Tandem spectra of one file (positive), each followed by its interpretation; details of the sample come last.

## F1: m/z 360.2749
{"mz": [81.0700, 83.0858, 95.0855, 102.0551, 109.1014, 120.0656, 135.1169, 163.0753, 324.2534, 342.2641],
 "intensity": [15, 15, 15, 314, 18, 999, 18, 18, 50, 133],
 "ann": ["", "", "", "C4H8NO2+", "", "C4H10NO3+", "", "", "C19H34NO3+", "C19H36NO4+"]}
ID: C19H38NO5+; most likely C19H37NO5 as [M+H]+. No structure assigned. Class: Carboxylic acids and derivatives. Estimated probability 0.99. tR 4.3 min.
Candidates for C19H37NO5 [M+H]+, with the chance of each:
  CC(O)C(NC(=O)CCCCCCCCCCCCCCO)C(=O)O (in silico), p=0.09
  CCCCCCCCCCCCC(O)CC(=O)NC(C(=O)O)C(C)O (in silico), p=0.05
  4-hydroxy-2-(3-hydroxypentadecanoylamino)butanoic acid, CCCCCCCCCCCCC(O)CC(=O)NC(CCO)C(=O)O (in silico), p=0.03
  something else, p=0.83

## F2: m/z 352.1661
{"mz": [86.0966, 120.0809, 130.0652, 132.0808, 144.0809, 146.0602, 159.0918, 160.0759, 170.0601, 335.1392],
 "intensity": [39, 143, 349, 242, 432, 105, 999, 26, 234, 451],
 "ann": ["", "C8H10N+ phenylalanine immonium", "C9H8N+ indolylmethyl (quinolinium)", "C9H10N+ (*Cc1c[nH]c2ccccc12)", "C10H10N+", "C9H8NO+", "C10H11N2+ tryptophan immonium", "C10H10NO+", "C11H8NO+", "C20H19N2O3+"]}
ID: Neutral formula C20H21N3O3 ([M+H]+); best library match Trp-Phe, SMILES NC(Cc1c[nH]c2ccccc12)C(=O)NC(Cc1ccccc1)C(=O)O. Stereochemistry is not determined. (Carboxylic acids and derivatives). tR 2.9 min.

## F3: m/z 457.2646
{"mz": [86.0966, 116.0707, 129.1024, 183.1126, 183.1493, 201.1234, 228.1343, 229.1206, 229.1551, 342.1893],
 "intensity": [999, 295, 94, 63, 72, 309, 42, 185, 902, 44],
 "ann": ["C5H12N+", "C5H10NO2+", "C6H13N2O+", "C9H15N2O2+", "C10H19N2O+", "C9H17N2O3+", "C10H18N3O3+", "C13H15N3O+•", "C11H21N2O3+", ""]}
ID: C21H37N4O7+; most likely C21H36N4O7 as [M+H]+. No structure assigned. Class: Polypeptides. Estimated probability 0.95. tR 2.5 min.

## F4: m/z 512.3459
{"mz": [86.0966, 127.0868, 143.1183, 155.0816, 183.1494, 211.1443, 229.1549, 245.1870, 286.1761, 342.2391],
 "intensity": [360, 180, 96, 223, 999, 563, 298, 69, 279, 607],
 "ann": ["C5H12N+", "C6H11N2O+", "C7H15N2O+", "C7H11N2O2+", "C10H19N2O+", "C11H19N2O2+", "C11H21N2O3+", "C12H25N2O3+", "C13H24N3O4+", "C17H32N3O4+"]}
ID: C25H46N5O6+; most likely C25H45N5O6 as [M+H]+. No structure assigned. Estimated probability 0.95. tR 2.8 min.

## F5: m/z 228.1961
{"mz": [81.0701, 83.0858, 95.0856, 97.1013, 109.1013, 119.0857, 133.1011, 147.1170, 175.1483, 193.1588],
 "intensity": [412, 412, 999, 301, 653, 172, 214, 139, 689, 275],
 "ann": ["C6H9+", "C6H11+", "C7H11+", "C7H13+", "C8H13+", "C9H11+", "C10H13+", "C11H15+", "C13H19+", "C13H21O+"]}
ID: The ion is C13H26NO2+. Class: Fatty Acyls. Estimated probability 1.00. tR 4.1 min.

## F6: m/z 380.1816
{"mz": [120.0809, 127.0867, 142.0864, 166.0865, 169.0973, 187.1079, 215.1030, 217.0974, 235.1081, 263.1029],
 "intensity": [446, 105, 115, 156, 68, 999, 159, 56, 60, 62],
 "ann": ["C8H10N+", "C6H11N2O+", "C7H12NO2+", "C9H12NO2+", "C8H13N2O2+", "C8H15N2O3+", "C9H15N2O4+", "C12H13N2O2+", "C12H15N2O3+", "C13H15N2O4+"]}
ID: The ion is C18H26N3O6+. Class: Polypeptides. Estimated probability 1.00. tR 2.3 min.

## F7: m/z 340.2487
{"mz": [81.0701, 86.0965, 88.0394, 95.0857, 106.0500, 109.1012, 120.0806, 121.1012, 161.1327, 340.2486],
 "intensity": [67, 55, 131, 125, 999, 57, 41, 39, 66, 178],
 "ann": ["C6H9+", "", "C3H6NO2+", "C7H11+", "C3H8NO3+", "C8H13+", "", "C9H13+", "C12H17+", "C19H34NO4+ precursor"]}
ID: Level 3: related to FA 18:2 amide of serine, with -C2H4 (-28.0313 Da). 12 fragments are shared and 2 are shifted. Formula C19H33NO4, [M+H]+. Suggests C2H4 fewer (chain two carbons shorter). Treat the relationship as a lead only. tR 4.1 min.

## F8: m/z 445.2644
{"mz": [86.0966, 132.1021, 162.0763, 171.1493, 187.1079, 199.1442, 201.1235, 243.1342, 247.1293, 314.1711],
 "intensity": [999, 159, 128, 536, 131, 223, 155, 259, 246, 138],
 "ann": ["C5H12N+", "C6H14NO2+", "C6H12NO4+", "C9H19N2O+", "C8H15N2O3+", "C10H19N2O2+", "C9H17N2O3+", "C11H19N2O4+", "C10H19N2O5+", "C14H24N3O5+"]}
ID: C20H37N4O7+; most likely C20H36N4O7 as [M+H]+. No structure assigned. Estimated probability 0.97. tR 2.3 min.

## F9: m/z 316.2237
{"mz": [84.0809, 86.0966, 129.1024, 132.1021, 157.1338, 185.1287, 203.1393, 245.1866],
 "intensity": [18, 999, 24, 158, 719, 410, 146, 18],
 "ann": ["", "C5H12N+", "", "C6H14NO2+", "C8H17N2O+", "C9H17N2O2+", "C9H19N2O3+", ""]}
ID: C15H30N3O4+; most likely C15H29N3O4 as [M+H]+. No structure assigned. Estimated probability 1.00. tR 2.5 min.
Candidates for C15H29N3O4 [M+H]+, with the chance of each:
  Leu-Ala-Leu, CC(C)CC(N)C(=O)NC(C)C(=O)NC(CC(C)C)C(=O)O, p=0.13
  something else, p=0.87

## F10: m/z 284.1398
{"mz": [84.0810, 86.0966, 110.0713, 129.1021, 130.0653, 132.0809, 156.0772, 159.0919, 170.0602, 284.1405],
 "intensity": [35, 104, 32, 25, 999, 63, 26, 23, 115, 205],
 "ann": ["", "", "", "", "C9H8N+ indolylmethyl (quinolinium)", "C9H10N+ (*Cc1c[nH]c2ccccc12)", "", "C10H11N2+ tryptophan immonium", "C11H8NO+", "C16H18N3O2+ precursor"]}
ID: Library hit: cyclo(L-Trp-L-Pro); C16H17N3O2; [M+H]+; O=C1NC(Cc2c[nH]c3ccccc23)C(=O)N2CCCC12. (Organic acids and derivatives > Carboxylic acids and derivatives). tR 2.6 min.

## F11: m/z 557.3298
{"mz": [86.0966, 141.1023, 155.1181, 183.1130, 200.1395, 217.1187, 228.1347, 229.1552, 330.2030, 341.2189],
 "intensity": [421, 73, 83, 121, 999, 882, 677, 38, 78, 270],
 "ann": ["C5H12N+", "C7H13N2O+", "C8H15N2O+", "C9H15N2O2+", "C9H18N3O2+", "C9H17N2O4+", "C10H18N3O3+", "", "C15H28N3O5+", ""]}
ID: C25H45N6O8+; most likely C25H44N6O8 as [M+H]+. No structure assigned. Class: Polypeptides. Estimated probability 0.93. tR 2.4 min.

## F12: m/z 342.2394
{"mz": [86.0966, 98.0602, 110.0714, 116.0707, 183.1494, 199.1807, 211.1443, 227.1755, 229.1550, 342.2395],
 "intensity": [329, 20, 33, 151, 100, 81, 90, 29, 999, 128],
 "ann": ["C5H12N+", "C5H8NO+", "", "", "C10H19N2O+", "", "C11H19N2O2+", "", "C11H21N2O3+", "C17H32N3O4+ precursor"]}
ID: Level 3: C17H31N3O4 | [M+H]+ | diprotin A or isomer | CCC(C)C(N)C(=O)N1CCCC1C(=O)NC(C(=O)O)C(C)CC. Belongs to Organic acids and derivatives / Carboxylic acids and derivatives. tR 2.3 min.

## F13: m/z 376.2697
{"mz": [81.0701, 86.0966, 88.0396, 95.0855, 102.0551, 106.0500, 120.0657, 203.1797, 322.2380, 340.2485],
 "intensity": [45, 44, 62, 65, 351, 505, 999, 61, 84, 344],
 "ann": ["C6H9+", "", "C3H6NO2+", "C7H11+", "C4H8NO2+", "C3H8NO3+", "C4H10NO3+", "", "", "C19H34NO4+"]}
ID: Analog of pentadecanoylhomoserine (CCCCCCCCCCCCCCC(=O)NC(CCO)C(=O)O); mass difference +31.9898, +O2. (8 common, 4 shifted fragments) So [M+H]+ of C19H37NO6. The scaffold is a hypothesis. tR 3.4 min.

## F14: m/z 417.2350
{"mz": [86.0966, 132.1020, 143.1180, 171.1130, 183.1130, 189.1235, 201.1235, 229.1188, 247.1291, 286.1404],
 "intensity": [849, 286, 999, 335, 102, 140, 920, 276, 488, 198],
 "ann": ["C5H12N+", "C6H14NO2+", "C7H15N2O+", "C8H15N2O2+", "C9H15N2O2+", "C8H17N2O3+", "C9H17N2O3+", "C10H17N2O4+", "C10H19N2O5+", "C12H20N3O5+"]}
ID: C18H33N4O7+; most likely C18H32N4O7 as [M+H]+. No structure assigned. Class: Polypeptides. Estimated probability 1.00. tR 2.5 min.

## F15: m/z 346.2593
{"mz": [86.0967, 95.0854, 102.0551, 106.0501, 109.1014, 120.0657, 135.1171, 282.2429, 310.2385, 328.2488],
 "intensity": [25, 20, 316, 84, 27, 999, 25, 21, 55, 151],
 "ann": ["", "", "C4H8NO2+", "C3H8NO3+", "", "C4H10NO3+", "", "", "C18H32NO3+", "C18H34NO4+"]}
ID: C18H36NO5+; most likely C18H35NO5 as [M+H]+. No structure assigned. Class: Carboxylic acids and derivatives. Estimated probability 0.99. tR 4.0 min.

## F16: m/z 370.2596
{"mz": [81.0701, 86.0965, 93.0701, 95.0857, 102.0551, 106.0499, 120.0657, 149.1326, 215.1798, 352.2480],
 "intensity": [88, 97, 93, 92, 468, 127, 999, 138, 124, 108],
 "ann": ["C6H9+", "", "C7H9+", "C7H11+", "C4H8NO2+", "", "C4H10NO3+", "C11H17+", "", "C20H34NO4+"]}
ID: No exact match. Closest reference: FA 16:1 amide of threonine ([M+H]+ 356.2795), shifted by +13.9793 (+O -H2). 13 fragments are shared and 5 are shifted. That gives C20H35NO5 ([M+H]+). Treat the relationship as a lead only. tR 3.3 min.

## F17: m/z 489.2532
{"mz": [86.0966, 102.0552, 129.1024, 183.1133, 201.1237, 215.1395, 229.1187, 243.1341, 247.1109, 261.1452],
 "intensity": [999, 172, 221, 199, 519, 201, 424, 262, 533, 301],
 "ann": ["C5H12N+", "C4H8NO2+", "C6H13N2O+", "C9H15N2O2+", "C9H17N2O3+", "C10H19N2O3+", "C10H17N2O4+", "C11H19N2O4+", "", "C11H21N2O5+"]}
ID: C21H37N4O9+; most likely C21H36N4O9 as [M+H]+. No structure assigned. Class: Polypeptides. Estimated probability 0.95. tR 2.3 min.

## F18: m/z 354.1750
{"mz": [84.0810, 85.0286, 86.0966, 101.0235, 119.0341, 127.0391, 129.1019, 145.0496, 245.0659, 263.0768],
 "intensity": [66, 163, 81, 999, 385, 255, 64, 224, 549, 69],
 "ann": ["", "C4H5O2+", "", "C4H5O3+", "C4H7O4+", "C6H7O3+", "", "C6H9O4+", "", ""]}
ID: C14H28NO9+; most likely C14H24O9 as [M+NH4]+. No structure assigned. Class: Saccharolipids. Estimated probability 0.99. tR 2.5 min.

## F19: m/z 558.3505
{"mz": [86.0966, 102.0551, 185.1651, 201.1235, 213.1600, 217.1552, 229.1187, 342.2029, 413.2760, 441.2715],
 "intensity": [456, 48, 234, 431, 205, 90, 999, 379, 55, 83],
 "ann": ["C5H12N+", "C4H8NO2+", "C10H21N2O+", "C9H17N2O3+", "C11H21N2O2+", "C10H21N2O3+", "C10H17N2O4+", "C16H28N3O5+", "C20H37N4O5+", "C21H37N4O6+"]}
ID: C26H48N5O8+; most likely C26H47N5O8 as [M+H]+. No structure assigned. Class: Carboxylic acids and derivatives. Estimated probability 0.99. tR 2.7 min.

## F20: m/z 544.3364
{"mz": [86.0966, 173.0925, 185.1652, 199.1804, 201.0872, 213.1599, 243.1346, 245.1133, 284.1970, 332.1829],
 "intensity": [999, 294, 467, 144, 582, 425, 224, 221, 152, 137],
 "ann": ["C5H12N+", "C7H13N2O3+", "C10H21N2O+", "C11H23N2O+", "C8H13N2O4+", "C11H21N2O2+", "C11H19N2O4+", "C10H17N2O5+", "C14H26N3O3+", "C14H26N3O6+"]}
ID: C25H46N5O8+; most likely C25H45N5O8 as [M+H]+. No structure assigned. Estimated probability 0.91. tR 2.6 min.

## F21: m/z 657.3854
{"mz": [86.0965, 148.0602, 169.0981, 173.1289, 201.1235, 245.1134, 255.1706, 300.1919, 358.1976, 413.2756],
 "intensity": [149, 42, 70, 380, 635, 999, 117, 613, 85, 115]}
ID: Not annotated. tR 2.7 min.

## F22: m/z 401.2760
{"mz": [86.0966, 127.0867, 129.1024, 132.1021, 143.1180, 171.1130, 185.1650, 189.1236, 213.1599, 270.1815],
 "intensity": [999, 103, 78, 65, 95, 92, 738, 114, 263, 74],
 "ann": ["C5H12N+", "C6H11N2O+", "C6H13N2O+", "C6H14NO2+", "C7H15N2O+", "C8H15N2O2+", "C10H21N2O+", "C8H17N2O3+", "C11H21N2O2+", "C13H24N3O3+"]}
ID: C19H37N4O5+; most likely C19H36N4O5 as [M+H]+. No structure assigned. Class: Polypeptides. Estimated probability 0.98. tR 2.6 min.

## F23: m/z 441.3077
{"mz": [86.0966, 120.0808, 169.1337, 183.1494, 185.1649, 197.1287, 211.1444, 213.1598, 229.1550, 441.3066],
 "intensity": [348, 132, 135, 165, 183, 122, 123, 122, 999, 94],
 "ann": ["C5H12N+", "C8H10N+", "C9H17N2O+", "C10H19N2O+", "C10H21N2O+", "C10H17N2O2+", "C11H19N2O2+", "C11H21N2O2+", "C11H21N2O3+", "C22H41N4O5+ precursor"]}
ID: C22H41N4O5+; most likely C22H40N4O5 as [M+H]+. No structure assigned. Estimated probability 0.98. tR 2.7 min.

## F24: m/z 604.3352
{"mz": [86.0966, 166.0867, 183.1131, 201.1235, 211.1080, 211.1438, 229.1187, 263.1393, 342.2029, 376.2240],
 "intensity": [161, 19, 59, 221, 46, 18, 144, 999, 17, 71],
 "ann": ["C5H12N+", "", "C9H15N2O2+", "C9H17N2O3+", "C10H15N2O3+", "", "C10H17N2O4+", "C14H19N2O3+", "", "C20H30N3O4+"]}
ID: C30H46N5O8+; most likely C30H45N5O8 as [M+H]+. No structure assigned. Class: Polypeptides. Estimated probability 0.99. tR 3.1 min.
Candidates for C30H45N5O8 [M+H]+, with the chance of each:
  CC(C)CC(NC(=O)C(NC(=O)C(N)CCC(=O)O)C(C)C)C(=O)N1CCCC1C(=O)NC(Cc1ccccc1)C(=O)O (in silico), p=0.14
  CCC(C)C(NC(=O)C(NC(=O)C(N)CCC(=O)O)C(C)C)C(=O)N1CCCC1C(=O)NC(Cc1ccccc1)C(=O)O (in silico), p=0.07
  something else, p=0.79

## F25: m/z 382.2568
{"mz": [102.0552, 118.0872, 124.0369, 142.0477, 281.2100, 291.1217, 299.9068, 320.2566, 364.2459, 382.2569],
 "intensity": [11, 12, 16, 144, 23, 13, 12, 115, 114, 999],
 "ann": ["C4H8NO2+", "C5H12NO2+", "C4H7NNaO2+", "C4H9NNaO3+", "", "", "", "C18H35NNaO2+", "C19H35NNaO4+", "C19H37NNaO5+ precursor"]}
ID: C19H37NNaO5+; most likely C19H37NO5 as [M+Na]+. No structure assigned. Class: Carboxylic acids and derivatives. Estimated probability 0.99. tR 4.3 min.
Candidates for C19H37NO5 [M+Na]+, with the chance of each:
  CCCCCCCCCCCCC(O)CC(=O)NC(C(=O)O)C(C)O (in silico), p=0.14
  something else, p=0.86

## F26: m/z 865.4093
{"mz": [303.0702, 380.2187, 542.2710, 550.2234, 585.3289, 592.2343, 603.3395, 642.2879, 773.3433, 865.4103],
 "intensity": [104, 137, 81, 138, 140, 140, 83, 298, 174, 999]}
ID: No annotation. tR 4.4 min.

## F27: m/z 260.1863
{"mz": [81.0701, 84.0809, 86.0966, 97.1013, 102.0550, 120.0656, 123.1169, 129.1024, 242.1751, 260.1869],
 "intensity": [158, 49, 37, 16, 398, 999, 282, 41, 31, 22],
 "ann": ["C6H9+", "C5H10N+", "", "", "C4H8NO2+", "C4H10NO3+", "C9H15+", "", "", "C13H26NO4+ precursor"]}
ID: The ion is C13H26NO4+. Class: Carboxylic acids and derivatives. Estimated probability 1.00. tR 3.7 min.

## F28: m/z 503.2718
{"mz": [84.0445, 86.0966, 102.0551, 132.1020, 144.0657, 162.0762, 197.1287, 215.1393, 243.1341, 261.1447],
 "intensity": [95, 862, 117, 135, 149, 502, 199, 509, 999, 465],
 "ann": ["C4H6NO+", "C5H12N+", "C4H8NO2+", "C6H14NO2+", "C6H10NO3+", "C6H12NO4+", "C10H17N2O2+", "C10H19N2O3+", "C11H19N2O4+", "C11H21N2O5+"]}
ID: C22H39N4O9+; most likely C22H38N4O9 as [M+H]+. No structure assigned. Class: Polypeptides. Estimated probability 0.97. tR 2.3 min.

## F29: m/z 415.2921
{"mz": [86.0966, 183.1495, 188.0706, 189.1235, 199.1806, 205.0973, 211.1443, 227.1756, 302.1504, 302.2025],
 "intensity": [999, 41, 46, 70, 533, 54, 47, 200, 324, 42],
 "ann": ["C5H12N+", "C10H19N2O+", "C11H10NO2+", "C8H17N2O3+", "C11H23N2O+", "C11H13N2O2+", "C11H19N2O2+", "C12H23N2O2+", "", ""]}
ID: C20H39N4O5+; most likely C20H38N4O5 as [M+H]+. No structure assigned. Class: Polypeptides. Estimated probability 0.96. tR 2.8 min.

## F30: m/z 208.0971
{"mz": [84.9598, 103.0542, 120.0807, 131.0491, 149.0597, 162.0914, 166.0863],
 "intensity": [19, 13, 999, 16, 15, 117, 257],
 "ann": ["", "C8H7+", "C8H10N+ phenylalanine immonium", "C9H7O+", "C9H9O2+ (*C(Cc1ccccc1)C(=O)O)", "C10H12NO+", "C9H12NO2+"]}
ID: [M+H]+ of N-acetylphenylalanine (C11H13NO3); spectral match. CC(=O)NC(Cc1ccccc1)C(=O)O. Compound class: Organic acids and derivatives > Carboxylic acids and derivatives. tR 2.3 min.

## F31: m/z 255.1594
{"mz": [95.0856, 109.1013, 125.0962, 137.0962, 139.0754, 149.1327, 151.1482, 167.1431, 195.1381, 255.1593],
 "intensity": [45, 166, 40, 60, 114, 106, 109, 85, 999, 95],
 "ann": ["C7H11+", "C8H13+", "", "C9H13O+", "C8H11O2+", "C11H17+", "C11H19+", "C11H19O+", "C12H19O2+", "C14H23O4+ precursor"]}
ID: The ion is C14H23O4+. Estimated probability 0.99. tR 4.2 min.

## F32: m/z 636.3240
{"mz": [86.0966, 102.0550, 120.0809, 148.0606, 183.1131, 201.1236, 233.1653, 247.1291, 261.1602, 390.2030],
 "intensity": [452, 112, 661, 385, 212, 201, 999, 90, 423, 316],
 "ann": ["C5H12N+", "C4H8NO2+", "C8H10N+", "C5H10NO4+", "C9H15N2O2+", "C9H17N2O3+", "C14H21N2O+", "C10H19N2O5+", "C15H21N2O2+", "C20H28N3O5+"]}
ID: C30H46N5O10+; most likely C30H45N5O10 as [M+H]+. No structure assigned. Estimated probability 1.00. tR 2.4 min.
Candidates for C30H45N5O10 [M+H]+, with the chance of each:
  CC(C)CC(NC(=O)C(N)Cc1ccccc1)C(=O)NC(CCC(=O)O)C(=O)NC(CCC(=O)O)C(=O)NC(C(=O)O)C(C)C, p=0.11
  CC(C)CC(NC(=O)C(N)Cc1ccccc1)C(=O)NC(CCC(=O)O)C(=O)NC(C(=O)NC(CCC(=O)O)C(=O)O)C(C)C (in silico), p=0.09
  CCC(C)C(NC(=O)C(N)Cc1ccccc1)C(=O)NC(CCC(=O)O)C(=O)NC(C(=O)NC(CCC(=O)O)C(=O)O)C(C)C (in silico), p=0.05
  something else, p=0.75

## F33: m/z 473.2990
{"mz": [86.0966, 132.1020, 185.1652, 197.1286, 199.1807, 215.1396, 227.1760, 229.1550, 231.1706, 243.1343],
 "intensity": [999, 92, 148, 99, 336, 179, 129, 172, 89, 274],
 "ann": ["C5H12N+", "C6H14NO2+", "C10H21N2O+", "C10H17N2O2+", "C11H23N2O+", "C10H19N2O3+", "C12H23N2O2+", "C11H21N2O3+", "C11H23N2O3+", "C11H19N2O4+"]}
ID: C22H41N4O7+; most likely C22H40N4O7 as [M+H]+. No structure assigned. Estimated probability 0.99. tR 2.7 min.

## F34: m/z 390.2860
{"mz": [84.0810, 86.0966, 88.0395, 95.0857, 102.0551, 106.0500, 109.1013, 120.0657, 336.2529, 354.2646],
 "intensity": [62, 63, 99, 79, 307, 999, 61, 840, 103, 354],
 "ann": ["", "", "C3H6NO2+", "C7H11+", "C4H8NO2+", "C3H8NO3+", "C8H13+", "C4H10NO3+", "", "C20H36NO4+"]}
ID: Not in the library, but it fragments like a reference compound (CCCCCCCCCCCCCCCC(=O)NC(CCO)C(=O)O) offset by +31.9898 = +O2. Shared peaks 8, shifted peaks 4. Likely C20H39NO6, observed as [M+H]+. Suggests two more oxygens. The scaffold is a hypothesis. tR 3.5 min.

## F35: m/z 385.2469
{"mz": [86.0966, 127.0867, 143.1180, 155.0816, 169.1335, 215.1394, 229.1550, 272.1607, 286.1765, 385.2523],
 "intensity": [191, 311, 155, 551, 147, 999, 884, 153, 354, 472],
 "ann": ["C5H12N+", "C6H11N2O+", "C7H15N2O+", "C7H11N2O2+", "C9H17N2O+", "C10H19N2O3+", "C11H21N2O3+", "C12H22N3O4+", "C13H24N3O4+", ""]}
ID: C18H33N4O5+; most likely C18H32N4O5 as [M+H]+. No structure assigned. Class: Polypeptides. Estimated probability 0.96. tR 2.2 min.
Candidates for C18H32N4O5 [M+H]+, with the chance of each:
  CC(C)CC(N)C(=O)NCC(=O)N1CCCC1C(=O)NC(C(=O)O)C(C)C (in silico), p=0.09
  CCC(C)C(N)C(=O)NCC(=O)N1CCCC1C(=O)NC(C(=O)O)C(C)C (in silico), p=0.06
  something else, p=0.85

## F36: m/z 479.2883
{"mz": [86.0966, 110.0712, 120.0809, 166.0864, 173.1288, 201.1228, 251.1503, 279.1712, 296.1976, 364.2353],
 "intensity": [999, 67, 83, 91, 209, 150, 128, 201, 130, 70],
 "ann": ["C5H12N+", "C5H8N3+", "C8H10N+", "C9H12NO2+", "C8H17N2O2+", "C9H17N2O3+", "", "C15H23N2O3+", "C15H26N3O3+", ""]}
ID: C24H39N4O6+; most likely C24H38N4O6 as [M+H]+. No structure assigned. Class: Polypeptides. Estimated probability 0.95. tR 3.2 min.

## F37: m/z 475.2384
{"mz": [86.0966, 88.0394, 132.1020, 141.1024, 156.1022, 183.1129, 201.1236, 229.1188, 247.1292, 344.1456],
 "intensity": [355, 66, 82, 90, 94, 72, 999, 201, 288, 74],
 "ann": ["C5H12N+", "C3H6NO2+", "C6H14NO2+", "C7H13N2O+", "C8H14NO2+", "C9H15N2O2+", "C9H17N2O3+", "C10H17N2O4+", "C10H19N2O5+", "C14H22N3O7+"]}
ID: C20H35N4O9+; most likely C20H34N4O9 as [M+H]+. No structure assigned. Class: Polypeptides. Estimated probability 0.99. tR 2.4 min.

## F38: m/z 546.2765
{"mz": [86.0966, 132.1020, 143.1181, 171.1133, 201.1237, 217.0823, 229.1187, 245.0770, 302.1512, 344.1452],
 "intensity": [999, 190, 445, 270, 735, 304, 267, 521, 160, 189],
 "ann": ["C5H12N+", "C6H14NO2+", "C7H15N2O+", "C8H15N2O2+", "C9H17N2O3+", "C8H13N2O5+", "C10H17N2O4+", "C9H13N2O6+", "C18H22O4+•", "C14H22N3O7+"]}
ID: C23H40N5O10+; most likely C23H39N5O10 as [M+H]+. No structure assigned. Estimated probability 0.97. tR 2.4 min.

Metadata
Source: Bacillus subtilis
MS platform: Q Exactive
Dataset: Bacillus-Fungus interaction IV
